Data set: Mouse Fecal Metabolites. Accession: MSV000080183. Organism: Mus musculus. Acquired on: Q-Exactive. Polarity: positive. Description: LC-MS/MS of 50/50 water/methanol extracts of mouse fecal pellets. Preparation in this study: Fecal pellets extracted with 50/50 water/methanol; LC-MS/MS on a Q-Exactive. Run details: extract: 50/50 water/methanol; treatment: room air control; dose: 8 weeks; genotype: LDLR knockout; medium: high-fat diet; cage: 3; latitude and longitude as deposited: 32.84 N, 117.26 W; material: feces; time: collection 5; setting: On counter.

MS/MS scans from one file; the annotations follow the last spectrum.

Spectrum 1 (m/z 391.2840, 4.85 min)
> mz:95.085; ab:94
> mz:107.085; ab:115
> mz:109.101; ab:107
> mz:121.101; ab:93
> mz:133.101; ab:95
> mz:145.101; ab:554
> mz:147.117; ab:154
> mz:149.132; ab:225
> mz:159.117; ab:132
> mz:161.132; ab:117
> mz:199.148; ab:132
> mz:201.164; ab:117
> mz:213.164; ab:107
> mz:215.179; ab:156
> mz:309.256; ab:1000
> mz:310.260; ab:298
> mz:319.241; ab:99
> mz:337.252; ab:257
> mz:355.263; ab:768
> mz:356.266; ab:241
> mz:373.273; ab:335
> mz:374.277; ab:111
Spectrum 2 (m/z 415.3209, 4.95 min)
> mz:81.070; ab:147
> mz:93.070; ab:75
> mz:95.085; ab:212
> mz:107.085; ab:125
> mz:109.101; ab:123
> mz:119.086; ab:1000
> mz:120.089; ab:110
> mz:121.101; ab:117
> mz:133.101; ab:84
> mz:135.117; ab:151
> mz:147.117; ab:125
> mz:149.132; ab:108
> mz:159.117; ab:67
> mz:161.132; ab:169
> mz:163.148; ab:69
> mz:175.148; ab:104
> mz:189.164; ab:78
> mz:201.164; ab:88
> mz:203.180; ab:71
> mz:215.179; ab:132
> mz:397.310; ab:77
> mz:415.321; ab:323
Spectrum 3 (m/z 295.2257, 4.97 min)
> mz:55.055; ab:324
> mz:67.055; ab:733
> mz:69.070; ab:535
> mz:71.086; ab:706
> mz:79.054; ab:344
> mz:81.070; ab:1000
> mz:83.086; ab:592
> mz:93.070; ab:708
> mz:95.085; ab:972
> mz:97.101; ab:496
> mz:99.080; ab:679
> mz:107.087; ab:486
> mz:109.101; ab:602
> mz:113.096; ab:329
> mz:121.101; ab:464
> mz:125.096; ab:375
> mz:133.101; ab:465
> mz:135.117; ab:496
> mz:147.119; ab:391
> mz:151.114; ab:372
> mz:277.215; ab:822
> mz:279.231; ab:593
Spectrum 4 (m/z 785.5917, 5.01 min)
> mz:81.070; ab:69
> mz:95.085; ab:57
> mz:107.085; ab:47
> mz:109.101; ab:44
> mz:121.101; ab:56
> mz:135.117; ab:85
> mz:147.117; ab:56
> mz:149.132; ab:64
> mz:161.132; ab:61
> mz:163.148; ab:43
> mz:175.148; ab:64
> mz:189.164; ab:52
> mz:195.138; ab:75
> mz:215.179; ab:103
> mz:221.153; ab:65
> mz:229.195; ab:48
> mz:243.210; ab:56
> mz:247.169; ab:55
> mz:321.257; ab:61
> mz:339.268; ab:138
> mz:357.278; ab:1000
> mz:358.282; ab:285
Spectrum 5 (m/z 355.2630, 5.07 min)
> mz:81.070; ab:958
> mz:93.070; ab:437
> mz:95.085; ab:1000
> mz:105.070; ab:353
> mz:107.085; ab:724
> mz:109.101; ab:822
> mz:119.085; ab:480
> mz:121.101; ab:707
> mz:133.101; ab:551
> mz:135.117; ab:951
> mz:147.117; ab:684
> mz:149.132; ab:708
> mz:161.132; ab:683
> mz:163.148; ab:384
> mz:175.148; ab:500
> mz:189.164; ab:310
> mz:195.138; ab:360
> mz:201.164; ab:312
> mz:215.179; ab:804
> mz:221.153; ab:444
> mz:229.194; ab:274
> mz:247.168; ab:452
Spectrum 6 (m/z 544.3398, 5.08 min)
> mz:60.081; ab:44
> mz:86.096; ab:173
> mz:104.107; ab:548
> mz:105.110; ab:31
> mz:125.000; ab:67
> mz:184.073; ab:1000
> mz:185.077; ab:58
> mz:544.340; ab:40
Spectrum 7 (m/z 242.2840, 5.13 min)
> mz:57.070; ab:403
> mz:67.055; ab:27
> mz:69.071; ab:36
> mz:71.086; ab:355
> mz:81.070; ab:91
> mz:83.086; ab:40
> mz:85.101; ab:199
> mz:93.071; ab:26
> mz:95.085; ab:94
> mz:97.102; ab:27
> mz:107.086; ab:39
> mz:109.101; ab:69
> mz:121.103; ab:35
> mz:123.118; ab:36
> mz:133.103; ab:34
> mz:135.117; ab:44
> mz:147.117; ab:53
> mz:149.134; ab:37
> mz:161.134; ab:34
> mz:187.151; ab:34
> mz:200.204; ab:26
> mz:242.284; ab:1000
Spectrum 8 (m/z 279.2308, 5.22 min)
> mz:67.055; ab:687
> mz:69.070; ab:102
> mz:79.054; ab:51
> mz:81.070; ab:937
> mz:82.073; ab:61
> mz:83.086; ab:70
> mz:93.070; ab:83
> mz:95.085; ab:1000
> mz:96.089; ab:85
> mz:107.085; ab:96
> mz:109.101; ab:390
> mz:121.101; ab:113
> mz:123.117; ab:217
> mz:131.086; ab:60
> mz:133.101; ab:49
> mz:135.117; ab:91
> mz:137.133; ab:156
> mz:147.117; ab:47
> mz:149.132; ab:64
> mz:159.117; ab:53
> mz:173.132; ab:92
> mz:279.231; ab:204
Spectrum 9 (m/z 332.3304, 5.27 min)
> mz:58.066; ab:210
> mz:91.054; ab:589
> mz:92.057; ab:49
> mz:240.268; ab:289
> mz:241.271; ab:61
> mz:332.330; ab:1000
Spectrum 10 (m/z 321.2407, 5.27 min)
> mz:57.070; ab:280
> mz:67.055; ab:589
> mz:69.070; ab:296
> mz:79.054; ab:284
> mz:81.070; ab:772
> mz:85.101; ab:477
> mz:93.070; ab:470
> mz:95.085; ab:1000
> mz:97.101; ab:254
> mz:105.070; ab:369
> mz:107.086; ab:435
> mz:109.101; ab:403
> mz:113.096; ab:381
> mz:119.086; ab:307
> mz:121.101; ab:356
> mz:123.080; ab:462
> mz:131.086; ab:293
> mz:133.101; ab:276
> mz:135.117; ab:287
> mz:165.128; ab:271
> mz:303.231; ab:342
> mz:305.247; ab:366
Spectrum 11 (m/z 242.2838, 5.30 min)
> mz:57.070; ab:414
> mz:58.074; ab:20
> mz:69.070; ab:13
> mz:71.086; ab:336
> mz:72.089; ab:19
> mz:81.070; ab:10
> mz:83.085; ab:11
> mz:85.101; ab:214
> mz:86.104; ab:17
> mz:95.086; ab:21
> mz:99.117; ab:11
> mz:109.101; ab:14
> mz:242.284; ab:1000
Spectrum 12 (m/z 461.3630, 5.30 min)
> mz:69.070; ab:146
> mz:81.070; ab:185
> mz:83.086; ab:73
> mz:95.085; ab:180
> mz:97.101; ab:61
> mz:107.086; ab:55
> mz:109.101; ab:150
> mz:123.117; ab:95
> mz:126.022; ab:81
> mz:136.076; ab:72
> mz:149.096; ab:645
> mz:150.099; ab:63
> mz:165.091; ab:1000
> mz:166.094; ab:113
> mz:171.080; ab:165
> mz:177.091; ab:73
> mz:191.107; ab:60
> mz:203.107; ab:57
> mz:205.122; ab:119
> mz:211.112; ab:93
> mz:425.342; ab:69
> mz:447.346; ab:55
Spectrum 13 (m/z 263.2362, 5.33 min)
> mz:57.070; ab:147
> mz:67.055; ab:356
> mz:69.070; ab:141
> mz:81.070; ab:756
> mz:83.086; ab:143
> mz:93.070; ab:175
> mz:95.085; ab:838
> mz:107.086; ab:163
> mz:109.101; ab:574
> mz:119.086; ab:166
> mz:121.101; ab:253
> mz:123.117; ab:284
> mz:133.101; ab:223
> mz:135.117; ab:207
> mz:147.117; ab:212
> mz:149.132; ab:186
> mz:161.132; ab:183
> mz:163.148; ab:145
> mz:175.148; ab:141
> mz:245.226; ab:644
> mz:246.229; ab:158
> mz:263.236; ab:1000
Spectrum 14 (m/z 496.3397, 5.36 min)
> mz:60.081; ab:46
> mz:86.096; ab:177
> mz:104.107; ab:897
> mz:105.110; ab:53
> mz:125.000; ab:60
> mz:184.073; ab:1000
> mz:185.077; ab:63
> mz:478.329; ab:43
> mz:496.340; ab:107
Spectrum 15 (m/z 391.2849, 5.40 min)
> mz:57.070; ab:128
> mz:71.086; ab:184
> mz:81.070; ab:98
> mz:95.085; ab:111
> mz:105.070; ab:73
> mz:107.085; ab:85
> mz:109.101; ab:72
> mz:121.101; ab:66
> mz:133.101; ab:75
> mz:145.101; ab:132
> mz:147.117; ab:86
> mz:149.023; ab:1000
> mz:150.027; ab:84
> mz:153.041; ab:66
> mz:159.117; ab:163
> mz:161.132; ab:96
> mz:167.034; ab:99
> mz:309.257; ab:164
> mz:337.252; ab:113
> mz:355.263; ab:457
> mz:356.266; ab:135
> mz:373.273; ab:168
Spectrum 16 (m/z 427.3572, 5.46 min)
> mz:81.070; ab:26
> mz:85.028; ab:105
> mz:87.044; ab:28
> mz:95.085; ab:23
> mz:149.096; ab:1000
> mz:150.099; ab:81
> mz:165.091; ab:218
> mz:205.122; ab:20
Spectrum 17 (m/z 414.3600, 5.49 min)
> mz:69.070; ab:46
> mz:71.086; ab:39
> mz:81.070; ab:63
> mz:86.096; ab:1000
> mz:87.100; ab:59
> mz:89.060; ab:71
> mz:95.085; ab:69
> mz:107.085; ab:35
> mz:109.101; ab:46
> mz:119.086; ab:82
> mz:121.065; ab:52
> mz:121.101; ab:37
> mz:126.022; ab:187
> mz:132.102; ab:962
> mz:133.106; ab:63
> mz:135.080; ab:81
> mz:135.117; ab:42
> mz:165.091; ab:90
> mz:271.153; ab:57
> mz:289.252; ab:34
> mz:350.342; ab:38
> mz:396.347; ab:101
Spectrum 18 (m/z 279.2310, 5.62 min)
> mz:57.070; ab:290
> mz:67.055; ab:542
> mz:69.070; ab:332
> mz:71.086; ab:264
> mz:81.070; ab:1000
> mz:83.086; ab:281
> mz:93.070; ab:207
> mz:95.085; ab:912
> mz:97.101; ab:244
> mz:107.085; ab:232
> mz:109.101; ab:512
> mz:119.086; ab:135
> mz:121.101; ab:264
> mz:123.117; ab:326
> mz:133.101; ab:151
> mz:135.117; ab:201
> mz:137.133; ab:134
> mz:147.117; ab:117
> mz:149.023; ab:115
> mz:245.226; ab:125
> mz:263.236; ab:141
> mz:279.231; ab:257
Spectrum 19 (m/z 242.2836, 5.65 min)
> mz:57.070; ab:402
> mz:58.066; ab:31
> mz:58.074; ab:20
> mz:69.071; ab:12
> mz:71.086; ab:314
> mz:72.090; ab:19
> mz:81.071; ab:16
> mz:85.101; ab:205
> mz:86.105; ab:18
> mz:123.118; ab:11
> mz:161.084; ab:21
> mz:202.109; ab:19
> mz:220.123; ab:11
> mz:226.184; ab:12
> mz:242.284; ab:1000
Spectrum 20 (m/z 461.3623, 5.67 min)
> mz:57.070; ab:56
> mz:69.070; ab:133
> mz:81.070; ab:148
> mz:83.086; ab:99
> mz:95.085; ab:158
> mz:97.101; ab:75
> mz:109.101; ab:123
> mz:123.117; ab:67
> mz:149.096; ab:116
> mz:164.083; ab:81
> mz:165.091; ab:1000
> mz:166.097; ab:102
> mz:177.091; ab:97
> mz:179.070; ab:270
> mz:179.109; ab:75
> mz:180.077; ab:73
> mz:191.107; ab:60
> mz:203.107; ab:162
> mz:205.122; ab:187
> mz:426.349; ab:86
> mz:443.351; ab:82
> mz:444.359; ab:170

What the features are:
1 (391.2840): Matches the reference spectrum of 12-Ketolithocholic acid. Formula C24H38O4, ion [M+H]+, structure CC(CCC(=O)O)C1CCC2C3CCC4CC(O)CCC4(C)C3CC(=O)C12C. (Lipids and lipid-like molecules / Steroids and steroid derivatives).
Fragment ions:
95.085 C7H11+
107.085 C8H11+
109.101 C8H13+
121.101 C9H13+
133.101 C10H13+
145.101 C11H13+
147.117 C11H15+
149.132 C11H17+
159.117 C12H15+
161.132 C12H17+
199.148 C15H19+
201.164 C15H21+
213.164 C16H21+
215.179 C16H23+
309.256 C23H33+ (CH6O4 lost)
319.241 C24H31+ (H8O4 lost)
337.252 C24H33O+ (3 H2O lost)
355.263 C24H35O2+ (2 H2O lost)
373.273 C24H37O3+ (H2O lost)
2 (415.3209): Ion formula C27H43O3+; adduct and structure open. Likely class: Steroids and steroid derivatives.
Fragment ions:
81.070 C6H9+
93.070 C7H9+
95.085 C7H11+
107.085 C8H11+
109.101 C8H13+
119.086 C9H11+
121.101 C9H13+
133.101 C10H13+
135.117 C10H15+
147.117 C11H15+
149.132 C11H17+
159.117 C12H15+
161.132 C12H17+
163.148 C12H19+
175.148 C13H19+
189.164 C14H21+
201.164 C15H21+
203.180 C15H23+
215.179 C16H23+
397.310 C27H41O2+ (H2O lost)
415.321 precursor
3 (295.2257): Ion formula C18H31O3+; adduct and structure open.
Fragment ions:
55.055 C4H7+
67.055 C5H7+
69.070 C5H9+
71.086 C5H11+
79.054 C6H7+
81.070 C6H9+
83.086 C6H11+
93.070 C7H9+
95.085 C7H11+
97.101 C7H13+
99.080 C6H11O+
107.087 C8H11+
109.101 C8H13+
113.096 C7H13O+
121.101 C9H13+
125.096 C8H13O+
133.101 C10H13+
135.117 C10H15+
277.215 C18H29O2+ (H2O lost)
4 (785.5917): Ion formula C48H81O8+; adduct and structure open. Likely class: Steroids and steroid derivatives.
Structure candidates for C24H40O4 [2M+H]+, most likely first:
0.27 ChenoDeoxyCholic acid, CC(CCC(=O)O)C1CCC2C3C(O)CC4CC(O)CCC4(C)C3CCC12C
0.19 Deoxycholic acid, CC(CCC(=O)O)C1CCC2C3CCC4CC(O)CCC4(C)C3CC(O)C12C
0.13 Hyodeoxycholic acid, CC(CCC(=O)O)C1CCC2C3CC(O)C4CC(O)CCC4(C)C3CCC12C
0.08 CC(CCC(=O)O)C1CCC2C3CCC4CC(O)CCC4(C)C3C(O)CC12C
0.08 1beta,3alpha-Dihydroxy-5beta-cholan-24-oic Acid, CC(CCC(=O)O)C1CCC2C3CCC4CC(O)CC(O)C4(C)C3CCC12C
0.25 something else
Fragment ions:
81.070 C6H9+
95.085 C7H11+
107.085 C8H11+
109.101 C8H13+
121.101 C9H13+
135.117 C10H15+
147.117 C11H15+
149.132 C11H17+
161.132 C12H17+
163.148 C12H19+
175.148 C13H19+
189.164 C14H21+
195.138 C12H19O2+
215.179 C16H23+
221.153 C14H21O2+
229.195 C17H25+
243.210 C18H27+
247.169 C16H23O2+
321.257 C24H33+
339.268 C24H35O+
357.278 C24H37O2+
5 (355.2630): Ion formula C24H35O2+; adduct and structure open. Likely class: Steroids and steroid derivatives.
Fragment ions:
81.070 C6H9+
93.070 C7H9+
95.085 C7H11+
105.070 C8H9+
107.085 C8H11+
109.101 C8H13+
119.085 C9H11+
121.101 C9H13+
133.101 C10H13+
135.117 C10H15+
147.117 C11H15+
149.132 C11H17+
161.132 C12H17+
163.148 C12H19+
175.148 C13H19+
189.164 C14H21+
195.138 C12H19O2+
201.164 C15H21+
215.179 C16H23+
221.153 C14H21O2+
229.194 C17H25+
247.168 C16H23O2+
6 (544.3398): LPC 20:4, C28H50NO7P, [M+H]+; lysophosphatidylcholine by its class-specific fragments.
Fragment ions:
60.081 C3H10N+
86.096 C5H12N+
104.107 C5H14NO+
125.000 C2H6O4P+
184.073 C5H15NO4P+
544.340 precursor
7 (242.2840): Ion formula C16H36N+; adduct and structure open. Likely class: Organonitrogen compounds.
Fragment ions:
57.070 C4H9+
69.071 C5H9+
71.086 C5H11+
83.086 C6H11+
85.101 C6H13+
97.102 C7H13+
242.284 precursor
8 (279.2308): Ion formula C18H31O2+; adduct and structure open. Likely class: Fatty Acyls.
Fragment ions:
67.055 C5H7+
69.070 C5H9+
79.054 C6H7+
81.070 C6H9+
83.086 C6H11+
93.070 C7H9+
95.085 C7H11+
107.085 C8H11+
109.101 C8H13+
121.101 C9H13+
123.117 C9H15+
131.086 C10H11+
133.101 C10H13+
135.117 C10H15+
137.133 C10H17+
147.117 C11H15+
149.132 C11H17+
279.231 precursor
9 (332.3304): Benzyl-dimethyl-tetradecylammonium, CCCCCCCCCCCCCC[N+](C)(C)Cc1ccccc1 or a close isomer (C23H42N, [M]+). Likely class: Benzene and substituted derivatives.
Structure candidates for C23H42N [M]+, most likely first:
0.97 Benzyl-dimethyl-tetradecylammonium, CCCCCCCCCCCCCC[N+](C)(C)Cc1ccccc1
0.03 something else
Fragment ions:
58.066 C3H8N+
91.054 C7H7+
240.268 C16H34N+ (C7H8 lost)
332.330 precursor
10 (321.2407): C20H33O3+; most likely C20H32O3 as [M+H]+. No structure assigned.
Fragment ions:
57.070 C4H9+
67.055 C5H7+
69.070 C5H9+
79.054 C6H7+
81.070 C6H9+
85.101 C6H13+
93.070 C7H9+
95.085 C7H11+
97.101 C7H13+
105.070 C8H9+
107.086 C8H11+
109.101 C8H13+
113.096 C7H13O+
119.086 C9H11+
121.101 C9H13+
123.080 C8H11O+
131.086 C10H11+
133.101 C10H13+
135.117 C10H15+
165.128 C11H17O+
303.231 C20H31O2+ (H2O lost)
11 (242.2838): Ion formula C16H36N+; adduct and structure open. Likely class: Organonitrogen compounds.
Fragment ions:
57.070 C4H9+
71.086 C5H11+
85.101 C6H13+
242.284 precursor
12 (461.3630): Ion formula C29H49O4+; adduct and structure open. Likely class: Prenol lipids.
Fragment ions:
69.070 C5H9+
81.070 C6H9+
83.086 C6H11+
95.085 C7H11+
97.101 C7H13+
107.086 C8H11+
109.101 C8H13+
123.117 C9H15+
149.096 C10H13O+
165.091 C10H13O2+
171.080 C12H11O+
177.091 C11H13O2+
191.107 C12H15O2+
203.107 C13H15O2+
205.122 C13H17O2+
211.112 C15H15O+
425.342 C29H45O2+ (2 H2O lost)
447.346 C28H47O4+ (CH2 lost)
13 (263.2362): Ion formula C18H31O+; adduct and structure open. Likely class: Fatty Acyls.
Fragment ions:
57.070 C4H9+
67.055 C5H7+
69.070 C5H9+
81.070 C6H9+
83.086 C6H11+
93.070 C7H9+
95.085 C7H11+
107.086 C8H11+
109.101 C8H13+
119.086 C9H11+
121.101 C9H13+
123.117 C9H15+
133.101 C10H13+
135.117 C10H15+
147.117 C11H15+
149.132 C11H17+
161.132 C12H17+
163.148 C12H19+
175.148 C13H19+ (C5H12O lost)
245.226 C18H29+ (H2O lost)
263.236 precursor
14 (496.3397): LPC 16:0, C24H50NO7P, [M+H]+; lysophosphatidylcholine by its class-specific fragments.
Fragment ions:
60.081 C3H10N+
86.096 C5H12N+
104.107 C5H14NO+
125.000 C2H6O4P+
184.073 C5H15NO4P+
478.329 C24H49NO6P+ (H2O lost)
496.340 precursor
15 (391.2849): Ion formula C24H39O4+; adduct and structure open. Likely class: Steroids and steroid derivatives.
Fragment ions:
57.070 C4H9+
71.086 C5H11+
81.070 C6H9+
95.085 C7H11+
105.070 C8H9+
107.085 C8H11+
109.101 C8H13+
121.101 C9H13+
133.101 C10H13+
145.101 C11H13+
147.117 C11H15+
149.023 C8H5O3+
159.117 C12H15+
161.132 C12H17+
167.034 C8H7O4+
309.257 C23H33+ (CH6O4 lost)
337.252 C24H33O+ (3 H2O lost)
355.263 C24H35O2+ (2 H2O lost)
373.273 C24H37O3+ (H2O lost)
16 (427.3572): Ion formula C29H47O2+; adduct and structure open. Likely class: Prenol lipids.
Structure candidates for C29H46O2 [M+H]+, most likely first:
0.40 CC(C)=CCCC(C)=CCCC(C)CCCC1(C)CCc2c(C)c(O)c(C)c(C)c2O1
0.14 CC(C)=CCCC(C)=CCCC(C)=CCCC(C)CCc1c(C)c(O)c(C)c(C)c1O
0.46 something else
Fragment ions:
85.028 C4H5O2+
149.096 C10H13O+
165.091 C10H13O2+
17 (414.3600): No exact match. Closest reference: FA 18:1 amide of leucine ([M+H]+ 396.3472), shifted by +18.0106 (+H2O). Ion formula C24H48NO4+. Likely change: water added: a hydrated form, or a less dehydrated ion of the same compound. The formula is firmer than the structure.
Fragment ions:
81.070 C6H9+
86.096 C5H12N+
95.085 C7H11+
107.085 C8H11+
109.101 C8H13+
119.086 C9H11+
121.101 C9H13+
132.102 C6H14NO2+
135.117 C10H15+
350.342 C23H44NO+ (CH2O2 + H2O lost)
396.347 C24H46NO3+ (H2O lost)
18 (279.2310): Ion formula C18H31O2+; adduct and structure open. Likely class: Fatty Acyls.
Fragment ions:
57.070 C4H9+
67.055 C5H7+
69.070 C5H9+
71.086 C5H11+
81.070 C6H9+
83.086 C6H11+
93.070 C7H9+
95.085 C7H11+
97.101 C7H13+
107.085 C8H11+
109.101 C8H13+
119.086 C9H11+
121.101 C9H13+
123.117 C9H15+
133.101 C10H13+
135.117 C10H15+
137.133 C10H17+
147.117 C11H15+
279.231 precursor
19 (242.2836): Ion formula C16H36N+; adduct and structure open. Likely class: Organonitrogen compounds.
Fragment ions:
57.070 C4H9+
58.066 C3H8N+
71.086 C5H11+
85.101 C6H13+
242.284 precursor
20 (461.3623): Ion formula C29H49O4+; adduct and structure open. Likely class: Prenol lipids.
Fragment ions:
57.070 C4H9+
69.070 C5H9+
81.070 C6H9+
83.086 C6H11+
95.085 C7H11+
97.101 C7H13+
109.101 C8H13+
123.117 C9H15+
149.096 C10H13O+
165.091 C10H13O2+
177.091 C11H13O2+
179.070 C10H11O3+
191.107 C12H15O2+
203.107 C13H15O2+
205.122 C13H17O2+
443.351 C29H47O3+ (H2O lost)
